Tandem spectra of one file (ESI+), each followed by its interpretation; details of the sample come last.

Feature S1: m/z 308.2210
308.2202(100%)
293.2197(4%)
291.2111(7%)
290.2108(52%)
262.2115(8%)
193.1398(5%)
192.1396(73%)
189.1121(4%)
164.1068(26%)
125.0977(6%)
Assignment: Likely formula C18H29NO3 ([M+H]+, ion C18H30NO3+). It comes off at 341 s.
Fragment ions: 308.2202 precursor; 290.2108 C18H28NO2+; 192.1396 C12H18NO+; 164.1068 C10H14NO+; 125.0977 C8H13O+
Ranked candidates for C18H29NO3 [M+H]+: CCCCCc1ccc(C(=O)CCCCCCCC(=O)O)[nH]1 (in silico) 15%; other 85%

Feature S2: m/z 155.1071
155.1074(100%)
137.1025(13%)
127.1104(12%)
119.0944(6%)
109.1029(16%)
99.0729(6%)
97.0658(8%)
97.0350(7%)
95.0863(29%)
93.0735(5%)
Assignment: Composition C9H15O2+; not identified further. It comes off at 213 s.
Fragment ions: 155.1074 precursor; 127.1104 C8H15O+; 109.1029 C8H13+; 97.0658 C6H9O+; 95.0863 C7H11+
Ranked candidates for C9H14O2 [M+H]+: 2-(2,2-dimethyl-5-oxocyclopentyl)acetaldehyde, CC1(C)CCC(=O)C1CC=O 6%; CC1=C(O)C(=O)CC(C)(C)C1 5%; 3,5,5-Trimethyl-1,2-cyclohexanedione, CC1CC(C)(C)CC(=O)C1=O 3%; other 86%

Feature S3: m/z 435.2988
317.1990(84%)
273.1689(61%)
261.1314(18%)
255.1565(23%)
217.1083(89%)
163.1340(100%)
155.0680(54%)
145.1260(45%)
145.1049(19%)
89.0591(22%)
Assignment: Level 3: C22H42O8 | [M+H]+ | Bis[2-(2-butoxyethoxy)ethyl] hexandioate or isomer | CCCCOCCOCCOC(=O)CCCCC(=O)OCCOCCOCCCC. It comes off at 361 s.
Fragment ions: 317.1990 C16H29O6+; 273.1689 C14H25O5+; 261.1314 C12H21O6+; 217.1083 C10H17O5+; 163.1340 C8H19O3+; 89.0591 C4H9O2+

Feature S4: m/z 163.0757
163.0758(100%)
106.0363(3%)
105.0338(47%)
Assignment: Composition C10H11O2+; not identified further. It comes off at 365 s.
Fragment ions: 163.0758 precursor; 105.0338 C7H5O+
Ranked candidates: Allyl benzoate, C=CCOC(=O)c1ccccc1 as [M+H]+ 38%; Benzoylacetone, CC(=O)CC(=O)c1ccccc1 as [M+H]+ 11%; 3-hydroxypropyl benzoate, O=C(OCCCO)c1ccccc1 as [M+H-H2O]+ 6%; other 45%

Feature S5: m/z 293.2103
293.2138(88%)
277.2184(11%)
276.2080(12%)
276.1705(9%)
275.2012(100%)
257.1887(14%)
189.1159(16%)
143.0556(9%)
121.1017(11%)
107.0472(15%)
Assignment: Composition C18H29O3+; not identified further. It comes off at 293 s.
Fragment ions: 293.2138 precursor; 275.2012 C18H27O2+; 257.1887 C18H25O+; 121.1017 C9H13+

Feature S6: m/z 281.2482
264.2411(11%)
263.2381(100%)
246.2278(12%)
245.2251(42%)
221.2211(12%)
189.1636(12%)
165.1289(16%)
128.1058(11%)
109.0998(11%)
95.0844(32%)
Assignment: Composition C18H33O2+; not identified further. It comes off at 407 s.
Fragment ions: 263.2381 C18H31O+; 245.2251 C18H29+; 165.1289 C11H17O+; 109.0998 C8H13+; 95.0844 C7H11+

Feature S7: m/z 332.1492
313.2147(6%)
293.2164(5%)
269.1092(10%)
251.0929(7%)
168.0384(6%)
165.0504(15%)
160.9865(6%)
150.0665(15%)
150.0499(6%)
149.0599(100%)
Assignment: Composition C18H22NO5+; not identified further. It comes off at 338 s.
Fragment ions: 251.0929 C13H15O5+; 149.0599 C9H9O2+

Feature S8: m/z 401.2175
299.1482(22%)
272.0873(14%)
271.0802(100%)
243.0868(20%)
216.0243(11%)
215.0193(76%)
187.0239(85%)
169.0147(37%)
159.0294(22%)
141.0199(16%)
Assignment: Likely formula C20H32O8 ([M+H]+, ion C20H33O8+). Class: Carboxylic acids and derivatives. It comes off at 378 s.
Fragment ions: 299.1482 C15H23O6+; 271.0802 C12H15O7+; 243.0868 C11H15O6+; 215.0193 C8H7O7+; 187.0239 C7H7O6+; 169.0147 C7H5O5+; 159.0294 C6H7O5+; 141.0199 C6H5O4+

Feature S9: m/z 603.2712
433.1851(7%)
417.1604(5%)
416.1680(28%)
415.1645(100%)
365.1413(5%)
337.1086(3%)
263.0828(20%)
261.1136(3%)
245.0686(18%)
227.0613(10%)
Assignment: No confident match or formula. It comes off at 187 s.

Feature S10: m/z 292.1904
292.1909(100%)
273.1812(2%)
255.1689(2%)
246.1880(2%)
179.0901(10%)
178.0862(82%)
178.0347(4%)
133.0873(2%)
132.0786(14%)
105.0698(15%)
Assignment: Likely formula C17H25NO3 ([M+H]+, ion C17H26NO3+). Class: Carboxylic acids and derivatives. It comes off at 222 s.
Fragment ions: 292.1909 precursor; 178.0862 C10H12NO2+; 105.0698 C8H9+
Ranked candidates for C17H25NO3 [M+H]+: CCCCCC(=O)CC(NCCc1ccccc1)C(=O)O (in silico) 18%; other 82%

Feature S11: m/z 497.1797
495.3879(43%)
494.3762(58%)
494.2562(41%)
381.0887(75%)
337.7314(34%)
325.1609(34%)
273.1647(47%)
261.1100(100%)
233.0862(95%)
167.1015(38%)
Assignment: Not annotated. It comes off at 303 s.

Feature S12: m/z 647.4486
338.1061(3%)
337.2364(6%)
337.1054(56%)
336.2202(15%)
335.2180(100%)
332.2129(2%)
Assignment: Composition C36H64NaO8+; not identified further. It comes off at 317 s.
Fragment ions: 335.2180 C18H32NaO4+

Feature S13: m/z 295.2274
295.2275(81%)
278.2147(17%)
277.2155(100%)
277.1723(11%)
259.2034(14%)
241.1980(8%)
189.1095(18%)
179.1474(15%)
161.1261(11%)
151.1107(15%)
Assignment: Composition C18H31O3+; not identified further. It comes off at 249 s.
Fragment ions: 295.2275 precursor; 277.2155 C18H29O2+; 259.2034 C18H27O+; 151.1107 C10H15O+

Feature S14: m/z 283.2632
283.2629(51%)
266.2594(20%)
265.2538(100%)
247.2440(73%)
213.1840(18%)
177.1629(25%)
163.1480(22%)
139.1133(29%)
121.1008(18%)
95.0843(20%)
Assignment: Composition C18H35O2+; not identified further. It comes off at 462 s.
Fragment ions: 283.2629 precursor; 265.2538 C18H33O+; 247.2440 C18H31+; 213.1840 C13H25O2+; 139.1133 C9H15O+; 121.1008 C9H13+; 95.0843 C7H11+

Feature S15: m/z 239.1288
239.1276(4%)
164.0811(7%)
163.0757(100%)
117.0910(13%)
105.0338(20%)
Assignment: Likely formula C13H18O4 ([M+H]+, ion C13H19O4+). Class: Benzene and substituted derivatives. It comes off at 245 s.
Fragment ions: 239.1276 precursor; 163.0757 C10H11O2+; 117.0910 C6H13O2+; 105.0338 C7H5O+
Ranked candidates for C13H18O4 [M+H]+: 1-(2-hydroxypropoxy)propan-2-yl benzoate, CC(O)COCC(C)OC(=O)c1ccccc1 30%; 3-(3-hydroxypropoxy)propyl benzoate, O=C(OCCCOCCCO)c1ccccc1 12%; 2-(2-hydroxypropoxy)propyl benzoate, CC(O)COC(C)COC(=O)c1ccccc1 6%; 1-(1-hydroxypropan-2-yloxy)propan-2-yl benzoate, CC(CO)OCC(C)OC(=O)c1ccccc1 6%; 2-(1-hydroxypropan-2-yloxy)propyl benzoate, CC(CO)OC(C)COC(=O)c1ccccc1 3%; other 43%

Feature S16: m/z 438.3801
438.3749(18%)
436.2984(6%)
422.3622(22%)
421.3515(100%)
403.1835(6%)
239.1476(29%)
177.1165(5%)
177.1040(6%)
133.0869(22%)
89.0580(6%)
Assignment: Likely formula C23H48O6 ([M+NH4]+, ion C23H52NO6+). Class: Organooxygen compounds. It comes off at 414 s.
Fragment ions: 438.3749 precursor; 421.3515 C23H49O6+; 239.1476 C10H23O6+
Ranked candidates for C23H48O6 [M+NH4]+: 2-[2-[2-[2-(2-tridecoxyethoxy)ethoxy]ethoxy]ethoxy]ethanol, CCCCCCCCCCCCCOCCOCCOCCOCCOCCO 37%; CCCCCCCCCCC(C)COCCOCCOCCOCCOCCO (in silico) 3%; other 60%

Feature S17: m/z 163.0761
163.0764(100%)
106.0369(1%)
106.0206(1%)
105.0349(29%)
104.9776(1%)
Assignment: Composition C10H11O2+; not identified further. May be an in-source fragment. It comes off at 237 s.
Fragment ions: 163.0764 precursor; 105.0349 C7H5O+

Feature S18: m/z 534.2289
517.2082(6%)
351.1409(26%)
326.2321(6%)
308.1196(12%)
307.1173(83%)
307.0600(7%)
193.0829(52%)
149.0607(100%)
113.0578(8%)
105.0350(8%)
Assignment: Likely formula C27H32O10 ([M+NH4]+, ion C27H36NO10+). Class: Benzene and substituted derivatives. It comes off at 350 s.
Fragment ions: 517.2082 C27H33O10+; 351.1409 C18H23O7+; 307.1173 C16H19O6+; 149.0607 C9H9O2+; 105.0350 C7H5O+
Ranked candidates for C27H32O10 [M+NH4]+: O=C(CCCC(=O)OCCOCCOC(=O)c1ccccc1)OCCOCCOC(=O)c1ccccc1 (in silico) 20%; other 80%

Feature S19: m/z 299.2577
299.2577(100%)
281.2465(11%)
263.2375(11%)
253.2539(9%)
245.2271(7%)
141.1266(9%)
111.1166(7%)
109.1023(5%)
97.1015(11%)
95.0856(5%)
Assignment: Composition C18H35O3+; not identified further. It comes off at 398 s.
Fragment ions: 299.2577 precursor; 281.2465 C18H33O2+; 263.2375 C18H31O+; 253.2539 C17H33O+; 245.2271 C18H29+; 141.1266 C9H17O+; 111.1166 C8H15+; 109.1023 C8H13+; 97.1015 C7H13+; 95.0856 C7H11+

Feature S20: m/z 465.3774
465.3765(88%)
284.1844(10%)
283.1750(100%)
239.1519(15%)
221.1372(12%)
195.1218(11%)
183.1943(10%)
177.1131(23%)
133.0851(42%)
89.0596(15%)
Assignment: Likely formula C25H52O7 ([M+H]+, ion C25H53O7+). It comes off at 402 s.
Fragment ions: 465.3765 precursor; 283.1750 C12H27O7+; 195.1218 C8H19O5+
Ranked candidates for C25H52O7 [M+H]+: CCCCCCCCCCCCCOCCOCCOCCOCCOCCOCCO 33%; CC(C)CCCCCCCCCCOCCOCCOCCOCCOCCOCCO 13%; other 54%

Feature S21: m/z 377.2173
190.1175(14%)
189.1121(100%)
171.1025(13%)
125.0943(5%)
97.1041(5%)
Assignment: Composition C18H33O8+; not identified further. Class: Fatty Acyls. It comes off at 187 s.
Fragment ions: 189.1121 C9H17O4+; 171.1025 C9H15O3+

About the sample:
Sample origin: Homo sapiens
Acquired on: maXis
Preparation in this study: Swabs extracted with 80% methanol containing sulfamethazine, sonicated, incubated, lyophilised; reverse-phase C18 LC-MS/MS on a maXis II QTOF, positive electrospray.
Treatment: decomposition of donor body outdoors
Material: skin swab
Method: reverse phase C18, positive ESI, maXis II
Extract: 80% methanol
Clinical group: deceased
Data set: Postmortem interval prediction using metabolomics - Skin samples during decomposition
